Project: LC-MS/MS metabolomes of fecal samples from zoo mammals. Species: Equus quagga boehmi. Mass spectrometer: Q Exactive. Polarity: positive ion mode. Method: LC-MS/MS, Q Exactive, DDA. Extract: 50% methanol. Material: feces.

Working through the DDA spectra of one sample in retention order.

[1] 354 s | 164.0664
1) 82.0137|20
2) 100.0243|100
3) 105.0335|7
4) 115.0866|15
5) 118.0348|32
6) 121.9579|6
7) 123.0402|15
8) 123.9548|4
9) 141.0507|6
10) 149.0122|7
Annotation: Unknown.

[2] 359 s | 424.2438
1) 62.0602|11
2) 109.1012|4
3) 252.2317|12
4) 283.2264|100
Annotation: Level 3: LPE 14:1 | C19H38NO7P | [M+H]+.
Assigned peaks: m/z 283.2264 C17H31O3+ loss of C2H8NO4P | m/z 252.2317 C16H30NO+ loss of C3H9O6P | m/z 109.1012 C8H13+ | m/z 62.0602 C2H8NO+

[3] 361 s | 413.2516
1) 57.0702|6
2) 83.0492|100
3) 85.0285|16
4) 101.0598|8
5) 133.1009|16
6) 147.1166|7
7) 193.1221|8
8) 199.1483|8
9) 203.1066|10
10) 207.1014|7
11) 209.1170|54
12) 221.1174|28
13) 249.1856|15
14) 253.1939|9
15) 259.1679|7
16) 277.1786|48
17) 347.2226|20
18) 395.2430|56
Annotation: The ion is C22H37O7+. Estimated probability 0.99.
Assigned peaks: m/z 395.2430 C22H35O6+ loss of H2O | m/z 347.2226 C21H31O4+ loss of CH6O3 | m/z 249.1856 C16H25O2+ loss of C6H12O5 | m/z 221.1174 C13H17O3+ loss of C9H20O4 | m/z 209.1170 C12H17O3+ | m/z 207.1014 C12H15O3+ | m/z 203.1066 C13H15O2+ | m/z 199.1483 C15H19+ | m/z 193.1221 C12H17O2+ | m/z 147.1166 C11H15+ | m/z 133.1009 C10H13+ | m/z 101.0598 C5H9O2+ | m/z 85.0285 C4H5O2+ | m/z 83.0492 C5H7O+ | m/z 57.0702 C4H9+

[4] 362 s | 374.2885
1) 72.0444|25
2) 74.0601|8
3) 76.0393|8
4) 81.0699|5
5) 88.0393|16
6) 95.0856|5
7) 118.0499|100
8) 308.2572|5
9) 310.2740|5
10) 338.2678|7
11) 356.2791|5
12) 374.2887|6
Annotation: C20H40NO5+; most likely C20H39NO5 as [M+H]+. No structure assigned. Estimated probability 0.89.
Assigned peaks: m/z 374.2887 C20H40NO5+ (precursor) | m/z 356.2791 C20H38NO4+ loss of H2O | m/z 338.2678 C20H36NO3+ loss of 2 H2O | m/z 310.2740 C19H36NO2+ loss of CH2O2 + H2O | m/z 308.2572 C19H34NO2+ loss of CH6O3 | m/z 118.0499 C4H8NO3+ | m/z 95.0856 C7H11+ | m/z 88.0393 C3H6NO2+ | m/z 81.0699 C6H9+ | m/z 76.0393 C2H6NO2+ | m/z 74.0601 C3H8NO+ | m/z 72.0444 C3H6NO+

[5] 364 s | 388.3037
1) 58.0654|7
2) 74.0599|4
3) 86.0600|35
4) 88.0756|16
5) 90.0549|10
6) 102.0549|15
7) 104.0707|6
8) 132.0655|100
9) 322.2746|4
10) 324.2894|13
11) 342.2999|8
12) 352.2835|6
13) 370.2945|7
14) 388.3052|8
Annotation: C21H42NO5+; most likely C21H41NO5 as [M+H]+. No structure assigned. Estimated probability 0.84.
Assigned peaks: m/z 388.3052 C21H42NO5+ (precursor) | m/z 370.2945 C21H40NO4+ loss of H2O | m/z 352.2835 C21H38NO3+ loss of 2 H2O | m/z 342.2999 C20H40NO3+ loss of CH2O2 | m/z 324.2894 C20H38NO2+ loss of CH2O2 + H2O | m/z 322.2746 C20H36NO2+ loss of CH6O3 | m/z 132.0655 C5H10NO3+ | m/z 104.0707 C4H10NO2+ | m/z 102.0549 C4H8NO2+ | m/z 90.0549 C3H8NO2+ | m/z 88.0756 C4H10NO+ | m/z 86.0600 C4H8NO+ | m/z 74.0599 C3H8NO+ | m/z 58.0654 C3H8N+

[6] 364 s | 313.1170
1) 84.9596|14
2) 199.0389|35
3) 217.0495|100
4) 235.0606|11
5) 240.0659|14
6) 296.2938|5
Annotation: Level 4: C17H16N2O4 | [M+H]+.
Assigned peaks: m/z 240.0659 C14H10NO3+ loss of C3H7NO | m/z 217.0495 C12H9O4+ loss of C5H8N2 | m/z 199.0389 C12H7O3+ loss of C5H10N2O

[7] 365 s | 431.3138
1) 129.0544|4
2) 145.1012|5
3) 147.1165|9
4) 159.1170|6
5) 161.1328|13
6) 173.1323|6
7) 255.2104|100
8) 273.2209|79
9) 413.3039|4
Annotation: The ion is C27H43O4+. Estimated probability 1.00.
Structure candidates for C27H42O4 [M+H]+, most likely first: C=C1COC2(OC3CC4C5CCC6CC(O)CCC6(C)C5CCC4(C)C3C2C)C(O)C1 (in silico), p=11% | other, p=89%
Assigned peaks: m/z 413.3039 C27H41O3+ loss of H2O | m/z 273.2209 C19H29O+ loss of C8H14O3 | m/z 255.2104 C19H27+ loss of C8H16O4 | m/z 173.1323 C13H17+ | m/z 161.1328 C12H17+ | m/z 159.1170 C12H15+ | m/z 147.1165 C11H15+ | m/z 145.1012 C11H13+ | m/z 129.0544 C6H9O3+

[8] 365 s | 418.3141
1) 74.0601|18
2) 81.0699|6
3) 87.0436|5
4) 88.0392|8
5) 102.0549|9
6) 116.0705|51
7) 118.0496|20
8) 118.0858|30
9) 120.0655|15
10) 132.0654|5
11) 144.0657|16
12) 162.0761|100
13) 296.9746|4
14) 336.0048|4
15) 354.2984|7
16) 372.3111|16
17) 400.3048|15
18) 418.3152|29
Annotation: Ion formula probably C22H44NO6+. Estimated probability 0.68.
Assigned peaks: m/z 418.3152 C22H44NO6+ (precursor) | m/z 400.3048 C22H42NO5+ loss of H2O | m/z 372.3111 C21H42NO4+ loss of CH2O2 | m/z 162.0761 C6H12NO4+ | m/z 144.0657 C6H10NO3+ | m/z 132.0654 C5H10NO3+ | m/z 120.0655 C4H10NO3+ | m/z 118.0858 C5H12NO2+ | m/z 118.0496 C4H8NO3+ | m/z 116.0705 C5H10NO2+ | m/z 102.0549 C4H8NO2+ | m/z 88.0392 C3H6NO2+ | m/z 87.0436 C4H7O2+ | m/z 81.0699 C6H9+ | m/z 74.0601 C3H8NO+
